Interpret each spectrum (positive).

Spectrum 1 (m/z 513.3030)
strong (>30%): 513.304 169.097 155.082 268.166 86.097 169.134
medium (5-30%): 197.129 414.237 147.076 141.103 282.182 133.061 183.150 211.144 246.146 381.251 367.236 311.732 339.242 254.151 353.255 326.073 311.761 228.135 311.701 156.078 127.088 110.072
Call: Ion C23H41N6O7+, likely [M+H]+ of C23H40N6O7; structure open. RT = 4.0 min.
Annotated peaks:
  m/z 86.097 C5H12N+
  m/z 110.072 C5H8N3+
  m/z 127.088 C6H11N2O+
  m/z 133.061 C4H9N2O3+
  m/z 141.103 C7H13N2O+
  m/z 147.076 C5H11N2O3+
  m/z 155.082 C7H11N2O2+
  m/z 156.078 C6H10N3O2+
  m/z 169.097 C8H13N2O2+
  m/z 169.134 C9H17N2O+
  m/z 183.150 C10H19N2O+
  m/z 197.129 C10H17N2O2+
  m/z 211.144 C11H19N2O2+
  m/z 228.135 C10H18N3O3+
  m/z 246.146 C10H20N3O4+
  m/z 254.151 C12H20N3O3+
  m/z 268.166 C13H22N3O3+
  m/z 282.182 C14H24N3O3+
  m/z 367.236 C18H31N4O4+
  m/z 381.251 C19H33N4O4+
  m/z 414.237 C18H32N5O6+
  m/z 513.304 C23H41N6O7+ (precursor)

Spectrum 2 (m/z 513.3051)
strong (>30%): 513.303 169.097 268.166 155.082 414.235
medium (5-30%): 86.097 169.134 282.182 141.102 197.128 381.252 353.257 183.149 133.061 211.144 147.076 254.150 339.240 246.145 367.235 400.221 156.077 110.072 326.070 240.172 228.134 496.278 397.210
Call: Ion C23H41N6O7+, likely [M+H]+ of C23H40N6O7; structure open. RT = 4.1 min.
Annotated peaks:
  m/z 86.097 C5H12N+
  m/z 110.072 C5H8N3+
  m/z 133.061 C4H9N2O3+
  m/z 141.102 C7H13N2O+
  m/z 147.076 C5H11N2O3+
  m/z 155.082 C7H11N2O2+
  m/z 156.077 C6H10N3O2+
  m/z 169.097 C8H13N2O2+
  m/z 169.134 C9H17N2O+
  m/z 183.149 C10H19N2O+
  m/z 197.128 C10H17N2O2+
  m/z 211.144 C11H19N2O2+
  m/z 228.134 C10H18N3O3+
  m/z 240.172 C12H22N3O2+
  m/z 246.145 C10H20N3O4+
  m/z 254.150 C12H20N3O3+
  m/z 268.166 C13H22N3O3+
  m/z 282.182 C14H24N3O3+
  m/z 339.240 C17H31N4O3+
  m/z 367.235 C18H31N4O4+
  m/z 381.252 C19H33N4O4+
  m/z 397.210 C18H29N4O6+
  m/z 400.221 C17H30N5O6+
  m/z 414.235 C18H32N5O6+
  m/z 496.278 C23H38N5O7+
  m/z 513.303 C23H41N6O7+ (precursor)

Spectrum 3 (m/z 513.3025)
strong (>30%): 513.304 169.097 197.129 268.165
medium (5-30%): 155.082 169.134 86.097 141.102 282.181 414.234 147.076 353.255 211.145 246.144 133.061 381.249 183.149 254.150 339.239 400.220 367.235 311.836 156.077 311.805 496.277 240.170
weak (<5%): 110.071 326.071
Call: Ion C23H41N6O7+, likely [M+H]+ of C23H40N6O7; structure open. RT = 4.1 min.
Annotated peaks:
  m/z 86.097 C5H12N+
  m/z 110.071 C5H8N3+
  m/z 133.061 C4H9N2O3+
  m/z 141.102 C7H13N2O+
  m/z 147.076 C5H11N2O3+
  m/z 155.082 C7H11N2O2+
  m/z 156.077 C6H10N3O2+
  m/z 169.097 C8H13N2O2+
  m/z 169.134 C9H17N2O+
  m/z 183.149 C10H19N2O+
  m/z 197.129 C10H17N2O2+
  m/z 211.145 C11H19N2O2+
  m/z 254.150 C12H20N3O3+
  m/z 268.165 C11H20N6O2+•
  m/z 367.235 C18H31N4O4+
  m/z 381.249 C19H33N4O4+
  m/z 400.220 C17H30N5O6+
  m/z 414.234 C18H32N5O6+
  m/z 496.277 C23H38N5O7+
  m/z 513.304 C23H41N6O7+ (precursor)

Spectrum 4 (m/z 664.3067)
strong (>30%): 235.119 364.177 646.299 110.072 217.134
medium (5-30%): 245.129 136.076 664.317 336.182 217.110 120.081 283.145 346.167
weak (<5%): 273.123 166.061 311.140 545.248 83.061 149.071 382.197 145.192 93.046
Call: Ion C33H42N7O8+, likely [M+H]+ of C33H41N7O8; structure open. RT = 4.1 min.
Candidates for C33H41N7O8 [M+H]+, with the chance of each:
  CC(O)C(NC(=O)C(Cc1ccc(O)cc1)NC(=O)C(Cc1ccccc1)NC(=O)C1CCCN1C(=O)C(N)Cc1cnc[nH]1)C(=O)O (in silico) 15%
  something else 85%
Annotated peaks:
  m/z 110.072 C5H8N3+
  m/z 120.081 C8H10N+
  m/z 136.076 C8H10NO+
  m/z 217.110 C11H13N4O+
  m/z 217.134 C13H17N2O+
  m/z 245.129 C14H17N2O2+
  m/z 283.145 C17H19N2O2+
  m/z 646.299 C33H40N7O7+
  m/z 664.317 C33H42N7O8+ (precursor)

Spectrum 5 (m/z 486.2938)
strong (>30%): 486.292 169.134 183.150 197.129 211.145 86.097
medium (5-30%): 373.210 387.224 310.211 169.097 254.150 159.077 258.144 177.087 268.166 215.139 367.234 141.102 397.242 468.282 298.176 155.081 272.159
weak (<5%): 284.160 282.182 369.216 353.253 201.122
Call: Ion C22H40N5O7+, likely [M+H]+ of C22H39N5O7; structure open. RT = 4.1 min.
Annotated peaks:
  m/z 86.097 C5H12N+
  m/z 141.102 C7H13N2O+
  m/z 155.081 C7H11N2O2+
  m/z 159.077 C6H11N2O3+
  m/z 169.097 C8H13N2O2+
  m/z 169.134 C9H17N2O+
  m/z 177.087 C6H13N2O4+
  m/z 183.150 C10H19N2O+
  m/z 197.129 C10H17N2O2+
  m/z 211.145 C11H19N2O2+
  m/z 215.139 C10H19N2O3+
  m/z 254.150 C12H20N3O3+
  m/z 268.166 C13H22N3O3+
  m/z 282.182 C14H24N3O3+
  m/z 298.176 C14H24N3O4+
  m/z 367.234 C18H31N4O4+
  m/z 373.210 C16H29N4O6+
  m/z 387.224 C17H31N4O6+
  m/z 468.282 C22H38N5O6+
  m/z 486.292 C22H40N5O7+ (precursor)

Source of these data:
Source: Escherichia coli
MS platform: Q Exactive
Sample: method: with iron addition; strain: Nissle; treatment: domoic acid; material: culture extract
Title: 01212021 Chelomics-versus-native-metabolomics benchmarking data
MassIVE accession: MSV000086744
